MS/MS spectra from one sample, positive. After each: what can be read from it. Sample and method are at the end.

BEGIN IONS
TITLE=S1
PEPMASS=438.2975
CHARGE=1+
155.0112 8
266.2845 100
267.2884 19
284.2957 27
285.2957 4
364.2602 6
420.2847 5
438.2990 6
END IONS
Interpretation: Level 3: C21H44NO6P | [M+H]+ | LPE O-16:1 or isomer. Double-bond position and branching are not determined. (ether lysophosphatidylethanolamine). RT = 3.6 min.
Fragment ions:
- 155.0112 C3H8O5P+
- 266.2845 C18H36N+
- 284.2957 C18H38NO+
- 364.2602 C18H39NO4P+
- 420.2847 C21H43NO5P+
- 438.2990 C21H45NO6P+ precursor

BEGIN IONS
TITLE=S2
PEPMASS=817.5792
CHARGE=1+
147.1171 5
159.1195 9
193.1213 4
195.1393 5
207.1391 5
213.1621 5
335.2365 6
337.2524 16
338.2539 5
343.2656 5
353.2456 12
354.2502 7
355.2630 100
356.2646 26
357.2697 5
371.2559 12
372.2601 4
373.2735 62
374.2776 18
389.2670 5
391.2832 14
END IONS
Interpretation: Ion formula probably C48H81O10+. RT = 2.6 min.
Possible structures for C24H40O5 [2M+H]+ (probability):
- cholic acid, CC(CCC(=O)O)C1CCC2C3C(O)CC4CC(O)CCC4(C)C3CC(O)C12C, p=0.30
- not listed, p=0.70
Fragment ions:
- 147.1171 C11H15+
- 193.1213 C12H17O2+
- 195.1393 C12H19O2+
- 207.1391 C13H19O2+
- 335.2365 C24H31O+
- 337.2524 C24H33O+
- 343.2656 C23H35O2+
- 353.2456 C24H33O2+
- 355.2630 C24H35O2+
- 371.2559 C24H35O3+
- 373.2735 C24H37O3+
- 389.2670 C24H37O4+
- 391.2832 C24H39O4+

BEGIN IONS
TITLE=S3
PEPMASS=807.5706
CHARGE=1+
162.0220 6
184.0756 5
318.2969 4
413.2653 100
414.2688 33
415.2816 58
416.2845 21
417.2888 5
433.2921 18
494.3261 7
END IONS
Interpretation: Ion formula C48H80NaO8+; adduct and structure open. Likely class: Steroids and steroid derivatives. RT = 3.3 min.
Fragment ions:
- 413.2653 C24H38NaO4+

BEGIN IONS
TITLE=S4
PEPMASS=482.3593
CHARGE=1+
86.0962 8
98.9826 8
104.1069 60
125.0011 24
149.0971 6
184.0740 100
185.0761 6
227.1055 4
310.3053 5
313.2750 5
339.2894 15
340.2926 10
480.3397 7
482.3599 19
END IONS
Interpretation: C24H52NO6P, [M+H]+: LPC O-16:0 or an isomer (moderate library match). (ether lysophosphatidylcholine). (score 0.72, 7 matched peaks). RT = 3.6 min.
Fragment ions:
- 86.0962 C5H12N+
- 104.1069 C5H14NO+
- 125.0011 C2H6O4P+
- 184.0740 C5H15NO4P+
- 482.3599 C24H53NO6P+ precursor

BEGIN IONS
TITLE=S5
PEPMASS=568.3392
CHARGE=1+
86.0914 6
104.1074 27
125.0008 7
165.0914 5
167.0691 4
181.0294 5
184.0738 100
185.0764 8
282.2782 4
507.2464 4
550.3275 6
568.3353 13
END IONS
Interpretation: lysophosphatidylcholine; LPC 22:6; C30H50NO7P; [M+H]+. RT = 3.4 min.
Fragment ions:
- 104.1074 C5H14NO+
- 125.0008 C2H6O4P+
- 165.0914 C10H13O2+
- 167.0691 C9H11O3+
- 184.0738 C5H15NO4P+
- 282.2782 C18H36NO+
- 550.3275 C30H49NO6P+
- 568.3353 C30H51NO7P+ precursor

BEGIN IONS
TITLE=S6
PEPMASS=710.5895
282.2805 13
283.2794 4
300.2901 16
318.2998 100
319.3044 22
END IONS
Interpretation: Unknown. RT = 3.3 min

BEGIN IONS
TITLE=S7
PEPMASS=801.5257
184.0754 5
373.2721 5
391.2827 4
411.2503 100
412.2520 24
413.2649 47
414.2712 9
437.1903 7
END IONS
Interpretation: Unassigned. RT = 3.0 min

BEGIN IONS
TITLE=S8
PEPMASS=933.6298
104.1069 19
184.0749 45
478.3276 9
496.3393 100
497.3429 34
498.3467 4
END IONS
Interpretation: Unknown. RT = 3.7 min

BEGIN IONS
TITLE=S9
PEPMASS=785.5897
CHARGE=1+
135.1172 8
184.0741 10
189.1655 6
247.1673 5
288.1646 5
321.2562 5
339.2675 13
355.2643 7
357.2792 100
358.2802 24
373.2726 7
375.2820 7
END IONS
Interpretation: Ion formula C48H81O8+; adduct and structure open. Likely class: Steroids and steroid derivatives. RT = 2.9 min.
Possible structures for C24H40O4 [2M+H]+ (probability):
- Deoxycholic acid, CC(CCC(=O)O)C1CCC2C3CCC4CC(O)CCC4(C)C3CC(O)C12C, p=0.30
- ChenoDeoxyCholic acid, CC(CCC(=O)O)C1CCC2C3C(O)CC4CC(O)CCC4(C)C3CCC12C, p=0.13
- Hyodeoxycholic acid, CC(CCC(=O)O)C1CCC2C3CC(O)C4CC(O)CCC4(C)C3CCC12C, p=0.05
- CC(CCC(=O)O)C1CCC2C3CCC4CC(O)CCC4(C)C3C(O)CC12C, p=0.04
- 1beta,3alpha-Dihydroxy-5beta-cholan-24-oic Acid, CC(CCC(=O)O)C1CCC2C3CCC4CC(O)CC(O)C4(C)C3CCC12C, p=0.03
- not listed, p=0.45
Fragment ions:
- 135.1172 C10H15+
- 189.1655 C14H21+
- 321.2562 C24H33+
- 339.2675 C24H35O+
- 355.2643 C24H35O2+
- 357.2792 C24H37O2+
- 373.2726 C24H37O3+

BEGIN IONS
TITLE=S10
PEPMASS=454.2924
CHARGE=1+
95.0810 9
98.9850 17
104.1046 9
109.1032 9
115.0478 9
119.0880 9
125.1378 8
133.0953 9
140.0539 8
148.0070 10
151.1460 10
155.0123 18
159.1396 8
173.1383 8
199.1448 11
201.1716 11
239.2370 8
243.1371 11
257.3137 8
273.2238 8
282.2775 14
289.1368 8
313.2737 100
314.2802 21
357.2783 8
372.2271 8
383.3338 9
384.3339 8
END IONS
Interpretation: lysophosphatidylethanolamine; LPE 16:0; C21H44NO7P; [M+H]+. RT = 3.4 min.
Fragment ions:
- 98.9850 H4O4P+
- 159.1396 C9H19O2+
- 239.2370 C16H31O+
- 273.2238 C19H29O+
- 282.2775 C18H36NO+
- 313.2737 C19H37O3+

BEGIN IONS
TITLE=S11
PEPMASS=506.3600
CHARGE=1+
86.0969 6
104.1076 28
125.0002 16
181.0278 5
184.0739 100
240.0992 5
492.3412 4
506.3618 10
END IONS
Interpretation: Lipid LPC O-18:2 (C26H52NO6P, [M+H]+); chains and positions are not fixed. RT = 4.0 min.
Fragment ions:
- 86.0969 C5H12N+
- 104.1076 C5H14NO+
- 125.0002 C2H6O4P+
- 184.0739 C5H15NO4P+
- 240.0992 C8H19NO5P+
- 492.3412 C25H51NO6P+
- 506.3618 C26H53NO6P+ precursor

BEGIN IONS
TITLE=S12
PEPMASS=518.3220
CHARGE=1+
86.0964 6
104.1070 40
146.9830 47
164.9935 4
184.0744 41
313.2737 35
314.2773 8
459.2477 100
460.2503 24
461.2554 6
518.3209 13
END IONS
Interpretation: Level 3: C24H50NO7P | [M+Na]+ | LPC 16:0 or isomer. Compound class: lysophosphatidylcholine. RT = 3.5 min.
Fragment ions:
- 86.0964 C5H12N+
- 104.1070 C5H14NO+
- 313.2737 C19H37O3+
- 459.2477 C21H41NaO7P+
- 518.3209 C24H50NNaO7P+ precursor

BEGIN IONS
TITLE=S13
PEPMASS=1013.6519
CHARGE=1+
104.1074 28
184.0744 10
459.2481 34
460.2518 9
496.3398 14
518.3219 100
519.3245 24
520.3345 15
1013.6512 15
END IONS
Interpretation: Ion formula C48H100N2NaO14P2+; adduct and structure open. Likely class: Glycerophospholipids. RT = 3.5 min.
Fragment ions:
- 104.1074 C5H14NO+
- 1013.6512 C48H100N2NaO14P2+ precursor

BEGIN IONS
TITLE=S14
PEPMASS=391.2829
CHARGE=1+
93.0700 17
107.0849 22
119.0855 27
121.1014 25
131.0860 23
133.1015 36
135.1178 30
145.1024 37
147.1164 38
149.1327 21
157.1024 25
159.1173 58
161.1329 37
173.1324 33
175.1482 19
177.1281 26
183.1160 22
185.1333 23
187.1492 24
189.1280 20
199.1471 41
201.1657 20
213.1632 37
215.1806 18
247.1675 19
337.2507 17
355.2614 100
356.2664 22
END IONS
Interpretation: Ion formula C24H39O4+; adduct and structure open. Likely class: Steroids and steroid derivatives. RT = 2.4 min.
Fragment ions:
- 93.0700 C7H9+
- 107.0849 C8H11+
- 119.0855 C9H11+
- 121.1014 C9H13+
- 131.0860 C10H11+
- 133.1015 C10H13+
- 135.1178 C10H15+
- 145.1024 C11H13+
- 147.1164 C11H15+
- 149.1327 C11H17+
- 157.1024 C12H13+
- 159.1173 C12H15+
- 161.1329 C12H17+
- 173.1324 C13H17+
- 175.1482 C13H19+
- 177.1281 C12H17O+
- 183.1160 C14H15+
- 185.1333 C14H17+
- 187.1492 C14H19+
- 189.1280 C13H17O+
- 199.1471 C15H19+
- 201.1657 C15H21+
- 213.1632 C16H21+
- 215.1806 C16H23+
- 247.1675 C16H23O2+
- 337.2507 C24H33O+
- 355.2614 C24H35O2+

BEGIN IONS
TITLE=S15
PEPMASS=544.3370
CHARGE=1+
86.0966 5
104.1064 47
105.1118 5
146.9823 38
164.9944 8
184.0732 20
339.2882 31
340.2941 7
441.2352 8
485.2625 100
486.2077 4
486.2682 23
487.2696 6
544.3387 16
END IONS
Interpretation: Ion formula C26H52NNaO7P+; adduct and structure open. Likely class: Glycerophospholipids. RT = 3.7 min.
Fragment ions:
- 86.0966 C5H12N+
- 104.1064 C5H14NO+
- 146.9823 C2H5NaO4P+
- 441.2352 C21H39NaO6P+
- 485.2625 C23H43NaO7P+
- 544.3387 C26H52NNaO7P+ precursor

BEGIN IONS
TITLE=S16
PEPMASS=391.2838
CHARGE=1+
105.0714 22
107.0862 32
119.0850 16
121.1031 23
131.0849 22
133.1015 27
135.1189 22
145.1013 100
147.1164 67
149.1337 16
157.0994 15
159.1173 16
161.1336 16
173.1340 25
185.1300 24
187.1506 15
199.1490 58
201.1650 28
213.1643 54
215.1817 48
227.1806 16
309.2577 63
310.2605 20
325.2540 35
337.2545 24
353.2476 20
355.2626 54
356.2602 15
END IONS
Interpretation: Level 3: C24H38O4 | [M+H]+ | 12-Ketolithocholic acid or isomer | CC(CCC(=O)O)C1CCC2C3CCC4CC(O)CCC4(C)C3CC(=O)C12C. Compound class: Lipids and lipid-like molecules > Steroids and steroid derivatives. RT = 3.1 min.
Fragment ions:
- 105.0714 C8H9+
- 107.0862 C8H11+
- 119.0850 C9H11+
- 131.0849 C10H11+
- 133.1015 C10H13+
- 145.1013 C11H13+
- 147.1164 C11H15+
- 149.1337 C11H17+
- 159.1173 C12H15+
- 161.1336 C12H17+
- 173.1340 C13H17+
- 199.1490 C15H19+
- 201.1650 C15H21+
- 213.1643 C16H21+
- 215.1817 C16H23+
- 227.1806 C17H23+
- 309.2577 C23H33+
- 337.2545 C24H33O+
- 355.2626 C24H35O2+

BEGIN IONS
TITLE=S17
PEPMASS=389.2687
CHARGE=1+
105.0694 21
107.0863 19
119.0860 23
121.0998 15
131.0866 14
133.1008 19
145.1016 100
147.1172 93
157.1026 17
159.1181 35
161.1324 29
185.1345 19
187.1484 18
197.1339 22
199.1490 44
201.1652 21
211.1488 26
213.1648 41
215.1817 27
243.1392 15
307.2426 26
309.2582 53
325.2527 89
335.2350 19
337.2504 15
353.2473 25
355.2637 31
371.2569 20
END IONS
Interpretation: Ion formula C24H37O4+; adduct and structure open. Likely class: Steroids and steroid derivatives. RT = 3.0 min.
Fragment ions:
- 105.0694 C8H9+
- 107.0863 C8H11+
- 119.0860 C9H11+
- 131.0866 C10H11+
- 133.1008 C10H13+
- 145.1016 C11H13+
- 147.1172 C11H15+
- 157.1026 C12H13+
- 159.1181 C12H15+
- 161.1324 C12H17+
- 185.1345 C14H17+
- 187.1484 C14H19+
- 197.1339 C15H17+
- 199.1490 C15H19+
- 201.1652 C15H21+
- 211.1488 C16H19+
- 213.1648 C16H21+
- 215.1817 C16H23+
- 243.1392 C16H19O2+
- 307.2426 C23H31+
- 309.2582 C23H33+
- 325.2527 C23H33O+
- 335.2350 C24H31O+
- 353.2473 C24H33O2+
- 371.2569 C24H35O3+

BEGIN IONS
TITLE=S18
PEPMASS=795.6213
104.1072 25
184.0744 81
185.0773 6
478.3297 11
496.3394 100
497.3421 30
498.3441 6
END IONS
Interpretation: Not annotated. RT = 3.5 min

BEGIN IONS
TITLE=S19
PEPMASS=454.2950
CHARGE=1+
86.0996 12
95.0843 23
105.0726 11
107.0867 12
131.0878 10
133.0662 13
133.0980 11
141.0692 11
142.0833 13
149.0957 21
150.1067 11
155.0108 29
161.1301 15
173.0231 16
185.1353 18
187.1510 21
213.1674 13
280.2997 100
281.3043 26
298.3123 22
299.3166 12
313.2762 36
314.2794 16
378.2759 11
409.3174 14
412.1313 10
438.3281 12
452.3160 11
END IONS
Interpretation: LPE 16:0, C21H44NO7P, [M+H]+; lysophosphatidylethanolamine by its class-specific fragments. RT = 3.9 min.
Fragment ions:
- 95.0843 C7H11+
- 107.0867 C8H11+
- 133.0662 C9H9O+
- 149.0957 C10H13O+
- 155.0108 C3H8O5P+
- 280.2997 C19H38N+
- 298.3123 C19H40NO+
- 313.2762 C19H37O3+
- 378.2759 C19H41NO4P+

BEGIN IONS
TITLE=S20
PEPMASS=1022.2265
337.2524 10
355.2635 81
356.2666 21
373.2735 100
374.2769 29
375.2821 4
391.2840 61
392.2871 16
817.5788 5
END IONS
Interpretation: Unknown. RT = 2.5 min

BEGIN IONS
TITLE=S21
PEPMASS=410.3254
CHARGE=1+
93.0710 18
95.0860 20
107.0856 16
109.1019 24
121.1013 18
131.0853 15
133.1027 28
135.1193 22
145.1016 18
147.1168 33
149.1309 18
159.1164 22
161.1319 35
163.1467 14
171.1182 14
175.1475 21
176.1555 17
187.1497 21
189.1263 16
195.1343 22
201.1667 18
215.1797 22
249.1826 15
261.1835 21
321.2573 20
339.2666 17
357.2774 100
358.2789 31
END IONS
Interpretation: Formula C24H40O4, ion [M+NH4]+. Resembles Deoxycholic acid (CC(CCC(=O)O)C1CCC2C3CCC4CC(O)CCC4(C)C3CC(O)C12C) but not peak for peak; possibly an isomer. Could also be ChenoDeoxyCholic acid (CC(CCC(=O)O)C1CCC2C3C(O)CC4CC(O)CCC4(C)C3CCC12C). Class: Lipids and lipid-like molecules / Steroids and steroid derivatives. RT = 2.9 min.
Fragment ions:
- 93.0710 C7H9+
- 95.0860 C7H11+
- 107.0856 C8H11+
- 109.1019 C8H13+
- 121.1013 C9H13+
- 133.1027 C10H13+
- 145.1016 C11H13+
- 147.1168 C11H15+
- 159.1164 C12H15+
- 161.1319 C12H17+
- 175.1475 C13H19+
- 187.1497 C14H19+
- 215.1797 C16H23+
- 321.2573 C24H33+
- 357.2774 C24H37O2+

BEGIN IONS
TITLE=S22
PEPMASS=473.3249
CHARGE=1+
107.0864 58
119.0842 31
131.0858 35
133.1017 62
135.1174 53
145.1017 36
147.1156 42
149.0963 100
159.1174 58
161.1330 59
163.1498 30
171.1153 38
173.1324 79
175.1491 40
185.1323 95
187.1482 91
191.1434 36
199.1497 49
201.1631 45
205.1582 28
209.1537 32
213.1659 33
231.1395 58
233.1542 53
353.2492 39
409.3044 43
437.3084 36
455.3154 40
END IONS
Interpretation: Ion C29H45O5+, likely [M+H]+ of C29H44O5; structure open. RT = 2.6 min.
Fragment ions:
- 107.0864 C8H11+
- 131.0858 C10H11+
- 133.1017 C10H13+
- 135.1174 C10H15+
- 145.1017 C11H13+
- 147.1156 C11H15+
- 149.0963 C10H13O+
- 159.1174 C12H15+
- 161.1330 C12H17+
- 163.1498 C12H19+
- 173.1324 C13H17+
- 175.1491 C13H19+
- 185.1323 C14H17+
- 187.1482 C14H19+
- 191.1434 C13H19O+
- 199.1497 C15H19+
- 201.1631 C15H21+
- 205.1582 C14H21O+
- 209.1537 C13H21O2+
- 213.1659 C16H21+
- 231.1395 C15H19O2+
- 233.1542 C15H21O2+
- 353.2492 C24H33O2+
- 437.3084 C29H41O3+
- 455.3154 C29H43O4+

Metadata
Source: Mus musculus
Instrument: impact
Sample: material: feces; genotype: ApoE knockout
Data set: ApoE-Knockout Mice Hypoxia Antibiotics
MassIVE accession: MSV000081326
